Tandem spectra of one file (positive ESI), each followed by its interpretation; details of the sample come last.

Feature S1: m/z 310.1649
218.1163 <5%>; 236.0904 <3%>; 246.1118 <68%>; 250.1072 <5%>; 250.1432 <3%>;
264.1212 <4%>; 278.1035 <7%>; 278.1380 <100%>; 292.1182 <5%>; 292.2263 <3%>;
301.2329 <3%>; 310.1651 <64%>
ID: Ion formula C16H24NO5+; adduct and structure open. RT 4.7 min.
Fragment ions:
310.1651 C16H24NO5+ precursor
278.1380 C15H20NO4+ loss of CH4O
250.1072 C13H16NO4+ loss of C3H8O
246.1118 C14H16NO3+ loss of C2H8O2
218.1163 C13H16NO2+ loss of C3H8O3

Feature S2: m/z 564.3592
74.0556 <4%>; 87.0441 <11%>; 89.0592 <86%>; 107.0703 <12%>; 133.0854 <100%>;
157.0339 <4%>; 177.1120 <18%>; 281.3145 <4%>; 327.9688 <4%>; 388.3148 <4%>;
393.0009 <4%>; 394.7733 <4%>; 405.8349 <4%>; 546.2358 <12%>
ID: [M+NH4]+ of C24H50O13: dodecaethylene glycol, OCCOCCOCCOCCOCCOCCOCCOCCOCCOCCOCCOCCO. Class: Organooxygen compounds. RT 4.1 min.
Fragment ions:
177.1120 C8H17O4+ (*CCOCCOCCOCCO)
157.0339 C3H9O7+
133.0854 C6H13O3+ (*CCOCCOCCO)
107.0703 C4H11O3+ (*OCCOCCO)
89.0592 C4H9O2+ (*CCOCCO)
87.0441 C4H7O2+
Candidates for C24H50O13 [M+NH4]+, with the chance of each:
0.93 dodecaethylene glycol, OCCOCCOCCOCCOCCOCCOCCOCCOCCOCCOCCOCCO
0.07 something else

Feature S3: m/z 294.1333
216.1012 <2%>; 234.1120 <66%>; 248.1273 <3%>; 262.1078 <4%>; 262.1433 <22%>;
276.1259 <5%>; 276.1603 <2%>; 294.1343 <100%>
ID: C15H20NO5+; most likely C15H19NO5 as [M+H]+. No structure assigned. RT 4.3 min.
Fragment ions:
294.1343 C15H20NO5+ precursor
234.1120 C13H16NO3+ loss of C2H4O2

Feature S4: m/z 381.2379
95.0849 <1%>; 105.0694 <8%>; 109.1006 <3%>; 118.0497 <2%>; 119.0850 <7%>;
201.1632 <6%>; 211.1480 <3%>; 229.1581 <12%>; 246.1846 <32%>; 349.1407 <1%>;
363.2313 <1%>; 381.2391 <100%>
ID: C20H33N2O5+ fits the precursor and fragments; [M+H]+ of C20H32N2O5. Structure not assigned. RT 4.7 min.
Fragment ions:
381.2391 C20H33N2O5+ precursor
246.1846 C16H24NO+ loss of C4H9NO4
229.1581 C16H21O+ loss of C4H12N2O4
201.1632 C15H21+ loss of C5H12N2O5
119.0850 C9H11+
118.0497 C4H8NO3+
109.1006 C8H13+
105.0694 C8H9+
95.0849 C7H11+

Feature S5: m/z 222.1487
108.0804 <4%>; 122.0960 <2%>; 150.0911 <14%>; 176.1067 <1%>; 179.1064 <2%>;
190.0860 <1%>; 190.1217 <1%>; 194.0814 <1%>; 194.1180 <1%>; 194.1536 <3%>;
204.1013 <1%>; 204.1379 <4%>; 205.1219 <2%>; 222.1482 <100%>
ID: Ion formula C13H20NO2+; adduct and structure open. RT 3.3 min.
Fragment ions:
222.1482 C13H20NO2+ precursor
205.1219 C13H17O2+ loss of NH3
204.1379 C13H18NO+ loss of H2O
194.1536 C12H20NO+ loss of CO
190.1217 C12H16NO+ loss of CH4O
179.1064 C11H15O2+ loss of C2H5N
176.1067 C11H14NO+ loss of C2H6O
150.0911 C9H12NO+ loss of C4H8O
122.0960 C8H12N+ loss of C5H8O2
108.0804 C7H10N+ loss of C6H10O2

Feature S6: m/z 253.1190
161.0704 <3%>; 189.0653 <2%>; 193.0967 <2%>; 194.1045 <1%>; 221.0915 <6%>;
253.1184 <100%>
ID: C12H17N2O4+; most likely C12H16N2O4 as [M+H]+. No structure assigned. Class: Benzene and substituted derivatives. RT 5.2 min.
Fragment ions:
253.1184 C12H17N2O4+ precursor
221.0915 C11H13N2O3+ loss of CH4O
194.1045 C10H14N2O2+•
193.0967 C10H13N2O2+ loss of C2H4O2
189.0653 C10H9N2O2+ loss of C2H8O2
161.0704 C9H9N2O+ loss of C3H8O3
Candidates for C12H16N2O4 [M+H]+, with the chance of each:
0.11 COC(=O)Nc1cc(C)c(NC(=O)OC)cc1C (in silico)
0.07 methyl 3-[5-(3-methoxy-3-oxopropyl)pyrazin-2-yl]propanoate, COC(=O)CCc1cnc(CCC(=O)OC)cn1
0.03 COC(=O)CCc1cnc(CCC(=O)OC)nc1
0.79 something else

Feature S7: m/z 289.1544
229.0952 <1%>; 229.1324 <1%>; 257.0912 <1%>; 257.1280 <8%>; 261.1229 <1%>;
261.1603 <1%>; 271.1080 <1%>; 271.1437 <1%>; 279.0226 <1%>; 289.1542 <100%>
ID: C16H21N2O3+; most likely C16H20N2O3 as [M+H]+. No structure assigned. RT 3.4 min.
Fragment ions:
289.1542 C16H21N2O3+ precursor
271.1437 C16H19N2O2+ loss of H2O
261.1229 C14H17N2O3+ loss of C2H4
257.1280 C15H17N2O2+ loss of CH4O
229.1324 C14H17N2O+ loss of C2H4O2
Candidates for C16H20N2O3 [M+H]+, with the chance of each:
0.43 COC(=O)c1ccc(C)cc1C1=NC(C)(C(C)C)C(=O)N1
0.10 Imazamethabenz methyl (meta), COC(=O)c1cc(C)ccc1C1=NC(C)(C(C)C)C(=O)N1
0.03 Rollipyrrole, C=CC1=C(C)C(=O)NC1(C=C1NC(=O)C(CC)=C1C)OC
0.44 something else

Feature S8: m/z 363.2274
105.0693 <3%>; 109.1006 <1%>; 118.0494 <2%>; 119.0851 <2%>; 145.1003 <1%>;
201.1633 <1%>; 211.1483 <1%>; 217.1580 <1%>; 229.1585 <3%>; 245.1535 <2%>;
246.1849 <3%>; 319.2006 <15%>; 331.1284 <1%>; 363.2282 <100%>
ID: Best ion formula, uncertain: C20H31N2O4+. RT 3.7 min.
Fragment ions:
363.2282 C20H31N2O4+ precursor
319.2006 C18H27N2O3+ loss of C2H4O
246.1849 C16H24NO+ loss of C4H7NO3
245.1535 C16H21O2+ loss of C4H10N2O2
229.1585 C16H21O+ loss of C4H10N2O3
217.1580 C15H21O+ loss of C5H10N2O3
211.1483 C16H19+ loss of C4H12N2O4
201.1633 C15H21+ loss of C5H10N2O4
145.1003 C11H13+
119.0851 C9H11+
118.0494 C4H8NO3+
109.1006 C8H13+
105.0693 C8H9+

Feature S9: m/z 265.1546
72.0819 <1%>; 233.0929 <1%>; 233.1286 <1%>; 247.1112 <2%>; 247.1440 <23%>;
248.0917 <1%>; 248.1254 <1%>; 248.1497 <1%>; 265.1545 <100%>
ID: Ion formula C14H21N2O3+; adduct and structure open. RT 2.9 min.
Fragment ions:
265.1545 C14H21N2O3+ precursor
247.1440 C14H19N2O2+ loss of H2O
233.1286 C13H17N2O2+ loss of CH4O
Candidates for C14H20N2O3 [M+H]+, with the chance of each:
0.05 CC(C)C(NC(=O)CNCc1ccccc1)C(=O)O
0.04 Phenylalanylvaline, CC(C)C(NC(=O)C(N)Cc1ccccc1)C(=O)O
0.04 Valylphenylalanine, CC(C)C(N)C(=O)NC(Cc1ccccc1)C(=O)O
0.87 something else

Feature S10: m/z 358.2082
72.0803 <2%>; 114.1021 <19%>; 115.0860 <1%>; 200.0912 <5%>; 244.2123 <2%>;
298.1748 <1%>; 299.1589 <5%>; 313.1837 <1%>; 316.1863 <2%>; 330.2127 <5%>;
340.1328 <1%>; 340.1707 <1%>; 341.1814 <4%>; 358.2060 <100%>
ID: Level 2: 3-[[(2S)-1-(4-carbamimidamidobutylamino)-4-methyl-1-oxopentan-2-yl]carbamoyl]oxirane-2-carboxylic acid | C15H27N5O5 | [M+H]+ | CC(C)CC(NC(=O)C1OC1C(=O)O)C(=O)NCCCCN=C(N)N Regioisomers cannot be ruled out by MS2. (Organoheterocyclic compounds / Epoxides). RT 2.9 min.
Fragment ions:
358.2060 C15H28N5O5+ precursor
341.1814 C15H25N4O5+ loss of NH3
330.2127 C14H28N5O4+ loss of CO
316.1863 C14H26N3O5+ loss of CH2N2
299.1589 C14H23N2O5+ loss of CH5N3
298.1748 C14H24N3O4+ loss of CH4N2O
244.2123 C11H26N5O+ loss of C4H2O4
200.0912 C9H14NO4+ loss of C6H14N4O
115.0860 C5H11N2O+
114.1021 C5H12N3+
72.0803 C4H10N+

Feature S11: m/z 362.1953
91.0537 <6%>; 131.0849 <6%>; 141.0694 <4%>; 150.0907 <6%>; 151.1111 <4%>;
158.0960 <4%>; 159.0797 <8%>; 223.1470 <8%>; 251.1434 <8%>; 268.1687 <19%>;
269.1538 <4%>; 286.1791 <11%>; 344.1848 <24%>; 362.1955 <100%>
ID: C20H28NO5+; most likely C20H27NO5 as [M+H]+. No structure assigned. RT 5.3 min.
Fragment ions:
362.1955 C20H28NO5+ precursor
344.1848 C20H26NO4+ loss of H2O
286.1791 C18H24NO2+ loss of C2H4O3
268.1687 C18H22NO+ loss of C2H6O4
223.1470 C17H19+ loss of C3H9NO5
159.0797 C11H11O+
158.0960 C11H12N+
151.1111 C10H15O+
150.0907 C9H12NO+
141.0694 C11H9+
131.0849 C10H11+
91.0537 C7H7+

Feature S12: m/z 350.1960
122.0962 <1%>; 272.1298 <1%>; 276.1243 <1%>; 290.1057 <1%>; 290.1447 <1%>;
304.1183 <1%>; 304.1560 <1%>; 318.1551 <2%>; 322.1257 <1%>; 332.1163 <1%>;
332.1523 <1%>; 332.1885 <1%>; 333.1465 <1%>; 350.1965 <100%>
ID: Unknown. RT 3.4 min.

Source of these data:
Source given for the study: environmental samples
Acquired on: LTQ Orbitrap Elite
Preparation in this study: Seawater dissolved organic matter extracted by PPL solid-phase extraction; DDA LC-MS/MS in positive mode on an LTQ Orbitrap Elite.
Material: seawater dissolved organic matter
Method: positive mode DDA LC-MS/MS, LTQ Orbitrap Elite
Extract: PPL solid-phase extraction
Setting: coastal pier, diel sampling
Data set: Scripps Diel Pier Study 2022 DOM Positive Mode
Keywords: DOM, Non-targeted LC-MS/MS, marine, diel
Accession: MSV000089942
